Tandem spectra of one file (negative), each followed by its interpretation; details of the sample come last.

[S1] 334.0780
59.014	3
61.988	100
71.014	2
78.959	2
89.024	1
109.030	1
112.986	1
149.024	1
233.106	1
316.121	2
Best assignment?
Best ion formula, uncertain: C12H16NO10-. CE 27.5.

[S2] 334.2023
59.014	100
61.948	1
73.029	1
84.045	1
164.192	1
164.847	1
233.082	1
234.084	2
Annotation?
Best ion formula, uncertain: C19H28NO4-. CE 27.5.
Peak assignments: 59.014 = C2H3O2-

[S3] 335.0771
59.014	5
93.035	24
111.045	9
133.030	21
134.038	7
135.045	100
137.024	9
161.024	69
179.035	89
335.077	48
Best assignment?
C16H15O8-; most likely C16H16O8 as [M-H]-. No structure assigned. CE 27.5.
Peak assignments: 335.077 = precursor; 179.035 = C9H7O4-; 161.024 = C9H5O3-; 137.024 = C7H5O3-; 135.045 = C8H7O2-; 133.030 = C8H5O2-; 111.045 = C6H7O2-; 93.035 = C6H5O-; 59.014 = C2H3O2-
Candidates for C16H16O8 [M-H]-, with the chance of each: Dattelic acid, O=C(C=Cc1ccc(O)c(O)c1)OC1CC(C(=O)O)=CC(O)C1O: 30%; O=C(C=Cc1ccc(O)c(O)c1)OC12CC(O)C(O)C(C1)OC2=O: 10%; 3-Caffeoylquinic acid lactone, O=C(C=Cc1ccc(O)c(O)c1)OC1CC2(O)CC(OC2=O)C1O: 5%; 4-o-caffeoylshikimic acid, O=C(C=Cc1ccc(O)c(O)c1)OC1C(O)C=C(C(=O)O)CC1O: 5%; O=C(C=Cc1ccc(O)c(O)c1)OC1CC2(O)CC(O)C1OC2=O: 4%; not listed: 46%

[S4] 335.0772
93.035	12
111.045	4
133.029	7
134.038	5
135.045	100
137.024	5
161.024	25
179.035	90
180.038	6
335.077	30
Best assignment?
C16H15O8-; most likely C16H16O8 as [M-H]-. No structure assigned. CE 27.5.
Peak assignments: 335.077 = precursor; 179.035 = C9H7O4-; 161.024 = C9H5O3-; 137.024 = C7H5O3-; 135.045 = C8H7O2-; 133.029 = C8H5O2-; 111.045 = C6H7O2-; 93.035 = C6H5O-
Candidates for C16H16O8 [M-H]-, with the chance of each: Dattelic acid, O=C(C=Cc1ccc(O)c(O)c1)OC1CC(C(=O)O)=CC(O)C1O: 30%; O=C(C=Cc1ccc(O)c(O)c1)OC12CC(O)C(O)C(C1)OC2=O: 10%; 3-Caffeoylquinic acid lactone, O=C(C=Cc1ccc(O)c(O)c1)OC1CC2(O)CC(OC2=O)C1O: 5%; 4-o-caffeoylshikimic acid, O=C(C=Cc1ccc(O)c(O)c1)OC1C(O)C=C(C(=O)O)CC1O: 5%; O=C(C=Cc1ccc(O)c(O)c1)OC1CC2(O)CC(O)C1OC2=O: 4%; not listed: 46%

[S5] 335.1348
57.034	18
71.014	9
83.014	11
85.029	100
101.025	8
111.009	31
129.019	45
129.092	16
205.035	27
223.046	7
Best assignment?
The ion is C14H23O9-. CE 27.5.
Peak assignments: 223.046 = C7H11O8-; 205.035 = C7H9O7-; 129.092 = C7H13O2-; 129.019 = C5H5O4-; 111.009 = C5H3O3-; 101.025 = C4H5O3-; 85.029 = C4H5O2-; 83.014 = C4H3O2-; 71.014 = C3H3O2-; 57.034 = C3H5O-

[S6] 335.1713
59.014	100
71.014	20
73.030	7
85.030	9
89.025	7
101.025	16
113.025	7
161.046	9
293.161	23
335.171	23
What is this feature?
The ion is C15H27O8-. CE 27.5.
Peak assignments: 335.171 = precursor; 293.161 = C13H25O7- (C2H2O lost); 161.046 = C6H9O5-; 113.025 = C5H5O3-; 101.025 = C4H5O3-; 89.025 = C3H5O3-; 85.030 = C4H5O2-; 73.030 = C3H5O2-; 71.014 = C3H3O2-; 59.014 = C2H3O2-

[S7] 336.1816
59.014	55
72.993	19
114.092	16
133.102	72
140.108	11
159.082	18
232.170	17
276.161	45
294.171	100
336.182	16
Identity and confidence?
The ion is C18H26NO5-. CE 27.5.
Peak assignments: 336.182 = precursor; 294.171 = C16H24NO4- (C2H2O lost); 276.161 = C16H22NO3- (C2H4O2 lost); 159.082 = C11H11O-; 140.108 = C8H14NO-; 133.102 = C10H13-; 114.092 = C6H12NO-; 72.993 = C2HO3-; 59.014 = C2H3O2-

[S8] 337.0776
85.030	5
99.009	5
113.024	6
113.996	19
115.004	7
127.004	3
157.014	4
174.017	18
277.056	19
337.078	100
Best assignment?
C12H18O11, seen as [M-H]-. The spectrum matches ascorbyl glucoside, C1(CO)OC(OC2=C(O)C(C(O)CO)OC2=O)C(O)C(O)C1O (MSI level 2). No standard was run, so an isomer is possible. CE 27.5.
Peak assignments: 337.078 = precursor; 174.017 = C6H6O6-•; 157.014 = C6H5O5-; 127.004 = C5H3O4-; 115.004 = C4H3O4-; 113.996 = C4H2O4-•; 113.024 = C5H5O3-; 99.009 = C4H3O3-; 85.030 = C4H5O2-

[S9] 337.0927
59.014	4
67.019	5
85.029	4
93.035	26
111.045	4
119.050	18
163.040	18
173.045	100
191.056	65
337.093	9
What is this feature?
Level 2: 4-P-Coumaroylquinic acid | C16H18O8 | [M-H]- | O=C(C=Cc1ccc(O)cc1)OC1C(O)CC(O)(C(=O)O)CC1O. CE 27.5.
Peak assignments: 337.093 = precursor; 191.056 = C7H11O6- quinate; 173.045 = C7H9O5- (piece *C1C(O)CC(O)(C(=O)O)CC1O); 163.040 = C9H7O3- coumarate; 119.050 = C8H7O- (piece *C=Cc1ccc(O)cc1); 111.045 = C6H7O2-; 93.035 = C6H5O- (piece *c1ccc(O)cc1); 85.029 = C4H5O2-; 67.019 = C4H3O-; 59.014 = C2H3O2- acetate or sugar cross-ring ion

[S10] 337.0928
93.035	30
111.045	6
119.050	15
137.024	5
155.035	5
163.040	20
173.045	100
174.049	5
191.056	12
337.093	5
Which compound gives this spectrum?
C16H18O8, seen as [M-H]-. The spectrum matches 4-P-Coumaroylquinic acid, O=C(C=Cc1ccc(O)cc1)OC1C(O)CC(O)(C(=O)O)CC1O (MSI level 2). CE 27.5.
Peak assignments: 337.093 = precursor; 191.056 = C7H11O6- quinate; 173.045 = C7H9O5- (piece *C1C(O)CC(O)(C(=O)O)CC1O); 163.040 = C9H7O3- coumarate; 155.035 = C7H7O4-; 137.024 = C7H5O3-; 119.050 = C8H7O- (piece *C=Cc1ccc(O)cc1); 111.045 = C6H7O2-; 93.035 = C6H5O- (piece *c1ccc(O)cc1)

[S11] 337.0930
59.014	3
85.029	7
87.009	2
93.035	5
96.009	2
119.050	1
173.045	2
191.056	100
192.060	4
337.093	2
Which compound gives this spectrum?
Formula C16H18O8, ion [M-H]-. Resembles 1,3,4-trihydroxy-5-[(E)-3-(4-hydroxyphenyl)prop-2-enoyl]oxycyclohexane-1-carboxylic acid (O=C(C=Cc1ccc(O)cc1)OC1CC(O)(C(=O)O)CC(O)C1O) but not peak for peak; possibly an isomer. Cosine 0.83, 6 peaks. CE 27.5.
Peak assignments: 337.093 = precursor; 191.056 = C7H11O6-; 173.045 = C7H9O5-; 93.035 = C6H5O-

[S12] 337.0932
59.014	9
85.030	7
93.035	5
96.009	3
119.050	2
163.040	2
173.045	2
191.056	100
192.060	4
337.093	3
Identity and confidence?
[M-H]- of C16H18O8. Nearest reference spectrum 1,3,4-trihydroxy-5-[(E)-3-(4-hydroxyphenyl)prop-2-enoyl]oxycyclohexane-1-carboxylic acid, O=C(C=Cc1ccc(O)cc1)OC1CC(O)(C(=O)O)CC(O)C1O; the fit is partial, so an isomer is as likely. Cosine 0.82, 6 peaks. CE 27.5.
Peak assignments: 337.093 = precursor; 191.056 = C7H11O6-; 173.045 = C7H9O5-; 163.040 = C9H7O3-; 93.035 = C6H5O-

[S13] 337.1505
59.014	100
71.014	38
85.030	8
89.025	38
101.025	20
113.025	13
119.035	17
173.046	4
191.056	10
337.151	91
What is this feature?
C14H25O9-; most likely C14H26O9 as [M-H]-. No structure assigned. CE 27.5.
Peak assignments: 337.151 = precursor; 191.056 = C7H11O6-; 173.046 = C7H9O5-; 119.035 = C4H7O4-; 113.025 = C5H5O3-; 101.025 = C4H5O3-; 89.025 = C3H5O3-; 85.030 = C4H5O2-; 71.014 = C3H3O2-; 59.014 = C2H3O2-

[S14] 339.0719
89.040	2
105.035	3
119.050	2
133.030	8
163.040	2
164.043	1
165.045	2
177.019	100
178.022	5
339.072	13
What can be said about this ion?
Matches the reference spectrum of Esculin. Formula C15H16O9, ion [M-H]-, structure O=c1ccc2cc(OC3OC(CO)C(O)C(O)C3O)c(O)cc2o1. The isomer Cichoriin (O=c1ccc2cc(O)c(OC3OC(CO)C(O)C(O)C3O)cc2o1) fits about as well. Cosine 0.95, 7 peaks. CE 27.5.
Peak assignments: 339.072 = precursor; 177.019 = C9H5O4-; 133.030 = C8H5O2-; 105.035 = C7H5O-; 89.040 = C7H5-

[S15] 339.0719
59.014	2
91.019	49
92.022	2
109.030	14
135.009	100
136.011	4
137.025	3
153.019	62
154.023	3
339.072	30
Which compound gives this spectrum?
C15H15O9-; most likely C15H16O9 as [M-H]-. No structure assigned. CE 27.5.
Peak assignments: 339.072 = precursor; 153.019 = C7H5O4-; 109.030 = C6H5O2-

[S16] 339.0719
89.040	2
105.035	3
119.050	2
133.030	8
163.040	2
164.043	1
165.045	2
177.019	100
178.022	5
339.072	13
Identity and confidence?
Putatively Esculin (C15H16O9, [M-H]-): O=c1ccc2cc(OC3OC(CO)C(O)C(O)C3O)c(O)cc2o1 Ambiguous: Cichoriin (O=c1ccc2cc(O)c(OC3OC(CO)C(O)C(O)C3O)cc2o1) fits too. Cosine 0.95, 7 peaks. CE 27.5.
Peak assignments: 339.072 = precursor; 177.019 = C9H5O4-; 133.030 = C8H5O2-; 105.035 = C7H5O-; 89.040 = C7H5-

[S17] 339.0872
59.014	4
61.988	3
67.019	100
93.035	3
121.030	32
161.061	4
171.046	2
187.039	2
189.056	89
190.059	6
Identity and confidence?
C19H15O6-; most likely C19H16O6 as [M-H]-. No structure assigned. CE 27.5.
Peak assignments: 189.056 = C11H9O3-; 161.061 = C10H9O2-; 121.030 = C7H5O2-; 67.019 = C4H3O-; 59.014 = C2H3O2-

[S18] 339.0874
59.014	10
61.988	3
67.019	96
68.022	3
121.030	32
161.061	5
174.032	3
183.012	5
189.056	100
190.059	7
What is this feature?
C19H15O6-; most likely C19H16O6 as [M-H]-. No structure assigned. CE 27.5.
Peak assignments: 189.056 = C11H9O3-; 161.061 = C10H9O2-; 121.030 = C7H5O2-; 67.019 = C4H3O-; 59.014 = C2H3O2-

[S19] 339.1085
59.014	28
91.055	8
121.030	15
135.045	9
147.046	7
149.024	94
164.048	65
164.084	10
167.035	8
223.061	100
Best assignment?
C16H19O8-; most likely C16H20O8 as [M-H]-. No structure assigned. CE 27.5.
Peak assignments: 223.061 = C11H11O5-; 167.035 = C8H7O4-; 164.084 = C10H12O2-•; 164.048 = C9H8O3-•; 149.024 = C8H5O3-; 147.046 = C9H7O2-; 135.045 = C8H7O2-; 121.030 = C7H5O2-; 91.055 = C7H7-; 59.014 = C2H3O2-

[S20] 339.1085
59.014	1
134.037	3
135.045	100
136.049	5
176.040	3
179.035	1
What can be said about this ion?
C16H19O8-; most likely C16H20O8 as [M-H]-. No structure assigned. CE 27.5.
Peak assignments: 135.045 = C8H7O2-

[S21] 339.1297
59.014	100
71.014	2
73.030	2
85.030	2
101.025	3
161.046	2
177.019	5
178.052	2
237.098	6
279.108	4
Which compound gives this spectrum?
Best ion formula, uncertain: C13H23O10-. CE 27.5.
Peak assignments: 279.108 = C11H19O8- (C2H4O2 lost); 237.098 = C9H17O7-; 177.019 = C9H5O4-; 59.014 = C2H3O2-

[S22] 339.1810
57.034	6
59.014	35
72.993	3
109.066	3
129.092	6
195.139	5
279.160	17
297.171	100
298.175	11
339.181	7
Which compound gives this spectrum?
The ion is C18H27O6-. CE 27.5.
Peak assignments: 339.181 = precursor; 297.171 = C16H25O5- (C2H2O lost); 279.160 = C16H23O4- (C2H4O2 lost); 195.139 = C12H19O2-; 129.092 = C7H13O2-; 59.014 = C2H3O2-; 57.034 = C3H5O-

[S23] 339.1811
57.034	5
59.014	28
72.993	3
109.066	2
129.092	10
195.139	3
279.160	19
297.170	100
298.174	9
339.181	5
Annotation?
The ion is C18H27O6-. CE 27.5.
Peak assignments: 339.181 = precursor; 297.170 = C16H25O5- (C2H2O lost); 279.160 = C16H23O4- (C2H4O2 lost); 129.092 = C7H13O2-; 59.014 = C2H3O2-; 57.034 = C3H5O-

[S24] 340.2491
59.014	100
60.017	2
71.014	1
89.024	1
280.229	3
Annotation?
The ion is C19H34NO4-. CE 27.5.
Peak assignments: 59.014 = C2H3O2-

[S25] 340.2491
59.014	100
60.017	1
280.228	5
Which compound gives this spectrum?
The ion is C19H34NO4-. CE 27.5.
Peak assignments: 280.228 = C17H30NO2- (C2H4O2 lost); 59.014 = C2H3O2-

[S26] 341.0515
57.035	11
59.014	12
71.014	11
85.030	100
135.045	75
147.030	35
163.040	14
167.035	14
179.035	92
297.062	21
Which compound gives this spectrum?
C14H13O10-; most likely C14H14O10 as [M-H]-. No structure assigned. CE 27.5.
Peak assignments: 297.062 = C13H13O8- (CO2 lost); 179.035 = C9H7O4-; 167.035 = C8H7O4-; 163.040 = C9H7O3-; 147.030 = C5H7O5-; 135.045 = C8H7O2-; 85.030 = C4H5O2-; 71.014 = C3H3O2-; 59.014 = C2H3O2-; 57.035 = C3H5O-

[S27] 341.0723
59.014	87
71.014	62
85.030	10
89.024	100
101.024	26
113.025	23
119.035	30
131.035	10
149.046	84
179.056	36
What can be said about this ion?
Level 4: C10H16O10 | [M+HCOO]-. CE 27.5.
Peak assignments: 179.056 = C6H11O6-; 149.046 = C5H9O5-; 131.035 = C5H7O4-; 119.035 = C4H7O4-; 113.025 = C5H5O3-; 101.024 = C4H5O3-; 89.024 = C3H5O3-; 85.030 = C4H5O2-; 71.014 = C3H3O2-; 59.014 = C2H3O2-

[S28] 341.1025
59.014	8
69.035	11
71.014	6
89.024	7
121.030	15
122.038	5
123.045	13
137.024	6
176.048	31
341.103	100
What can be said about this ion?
C19H17O6-; most likely C19H18O6 as [M-H]-. No structure assigned. CE 27.5.
Peak assignments: 341.103 = precursor; 176.048 = C10H8O3-•; 137.024 = C7H5O3-; 123.045 = C7H7O2-; 122.038 = C7H6O2-•; 121.030 = C7H5O2-; 89.024 = C3H5O3-; 71.014 = C3H3O2-; 69.035 = C4H5O-; 59.014 = C2H3O2-
Candidates for C19H18O6 [M-H]-, with the chance of each: sesamin monocatechol, Oc1ccc(C2OCC3C(c4ccc5c(c4)OCO5)OCC23)cc1O: 26%; not listed: 74%

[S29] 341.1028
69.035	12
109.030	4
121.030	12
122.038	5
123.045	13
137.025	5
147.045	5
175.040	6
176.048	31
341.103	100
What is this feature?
C19H17O6-; most likely C19H18O6 as [M-H]-. No structure assigned. CE 27.5.
Peak assignments: 341.103 = precursor; 176.048 = C10H8O3-•; 175.040 = C10H7O3-; 147.045 = C9H7O2-; 137.025 = C7H5O3-; 123.045 = C7H7O2-; 122.038 = C7H6O2-•; 121.030 = C7H5O2-; 109.030 = C6H5O2-; 69.035 = C4H5O-
Candidates for C19H18O6 [M-H]-, with the chance of each: sesamin monocatechol, Oc1ccc(C2OCC3C(c4ccc5c(c4)OCO5)OCC23)cc1O: 26%; not listed: 74%

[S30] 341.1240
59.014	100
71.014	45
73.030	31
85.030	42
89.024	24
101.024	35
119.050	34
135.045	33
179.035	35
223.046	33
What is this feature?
The ion is C16H21O8-. CE 27.5.
Peak assignments: 223.046 = C7H11O8-; 179.035 = C9H7O4-; 135.045 = C8H7O2-; 119.050 = C8H7O-; 101.024 = C4H5O3-; 89.024 = C3H5O3-; 85.030 = C4H5O2-; 73.030 = C3H5O2-; 71.014 = C3H3O2-; 59.014 = C2H3O2-

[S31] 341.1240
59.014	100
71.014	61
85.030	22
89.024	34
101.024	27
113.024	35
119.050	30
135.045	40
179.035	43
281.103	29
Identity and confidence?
The ion is C16H21O8-. CE 27.5.
Peak assignments: 179.035 = C9H7O4-; 135.045 = C8H7O2-; 119.050 = C8H7O-; 113.024 = C5H5O3-; 101.024 = C4H5O3-; 89.024 = C3H5O3-; 85.030 = C4H5O2-; 71.014 = C3H3O2-; 59.014 = C2H3O2-

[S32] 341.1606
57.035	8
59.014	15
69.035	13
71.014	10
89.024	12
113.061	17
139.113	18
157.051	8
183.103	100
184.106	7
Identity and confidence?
C17H25O7-; most likely C17H26O7 as [M-H]-. No structure assigned. CE 27.5.
Peak assignments: 183.103 = C10H15O3-; 157.051 = C7H9O4-; 139.113 = C9H15O-; 113.061 = C6H9O2-; 89.024 = C3H5O3-; 71.014 = C3H3O2-; 69.035 = C4H5O-; 59.014 = C2H3O2-; 57.035 = C3H5O-

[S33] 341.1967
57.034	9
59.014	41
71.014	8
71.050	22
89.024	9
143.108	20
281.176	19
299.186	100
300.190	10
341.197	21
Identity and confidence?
The ion is C18H29O6-. CE 27.5.
Peak assignments: 341.197 = precursor; 299.186 = C16H27O5- (C2H2O lost); 281.176 = C16H25O4- (C2H4O2 lost); 143.108 = C8H15O2-; 89.024 = C3H5O3-; 71.050 = C4H7O-; 71.014 = C3H3O2-; 59.014 = C2H3O2-; 57.034 = C3H5O-

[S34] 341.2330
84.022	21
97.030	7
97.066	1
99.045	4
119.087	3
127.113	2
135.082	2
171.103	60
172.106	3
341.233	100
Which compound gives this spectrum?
C19H33O5-; most likely C19H34O5 as [M-H]-. No structure assigned. CE 27.5.
Peak assignments: 341.233 = precursor; 171.103 = C9H15O3-; 119.087 = C9H11-; 99.045 = C5H7O2-; 97.030 = C5H5O2-

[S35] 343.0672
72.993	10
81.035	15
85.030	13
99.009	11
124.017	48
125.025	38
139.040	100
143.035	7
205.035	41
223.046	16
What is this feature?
C14H15O10-; most likely C14H16O10 as [M-H]-. No structure assigned. CE 27.5.
Peak assignments: 223.046 = C7H11O8-; 205.035 = C7H9O7-; 143.035 = C6H7O4-; 139.040 = C7H7O3-; 125.025 = C6H5O3-; 124.017 = C6H4O3-•; 99.009 = C4H3O3-; 85.030 = C4H5O2-; 81.035 = C5H5O-; 72.993 = C2HO3-

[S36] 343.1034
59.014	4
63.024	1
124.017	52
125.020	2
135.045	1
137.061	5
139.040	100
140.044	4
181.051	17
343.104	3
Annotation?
C15H19O9-; most likely C15H20O9 as [M-H]-. No structure assigned. CE 27.5.
Peak assignments: 343.104 = precursor; 181.051 = C9H9O4-; 139.040 = C7H7O3-; 137.061 = C8H9O2-; 124.017 = C6H4O3-•

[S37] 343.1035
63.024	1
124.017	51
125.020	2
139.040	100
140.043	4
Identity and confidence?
C15H19O9-; most likely C15H20O9 as [M-H]-. No structure assigned. CE 27.5.
Peak assignments: 139.040 = C7H7O3-; 124.017 = C6H4O3-•

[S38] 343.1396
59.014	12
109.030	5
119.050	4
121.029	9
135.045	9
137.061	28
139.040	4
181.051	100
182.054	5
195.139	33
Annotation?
C16H23O8- fits the precursor and fragments; [M-H]- of C16H24O8. Structure not assigned. CE 27.5.
Peak assignments: 195.139 = C12H19O2-; 181.051 = C9H9O4-; 137.061 = C8H9O2-; 135.045 = C8H7O2-; 121.029 = C7H5O2-; 119.050 = C8H7O-; 109.030 = C6H5O2-; 59.014 = C2H3O2-

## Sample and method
Species named by the depositors: Zanthoxylum armatum
MS platform: Q Exactive
Title: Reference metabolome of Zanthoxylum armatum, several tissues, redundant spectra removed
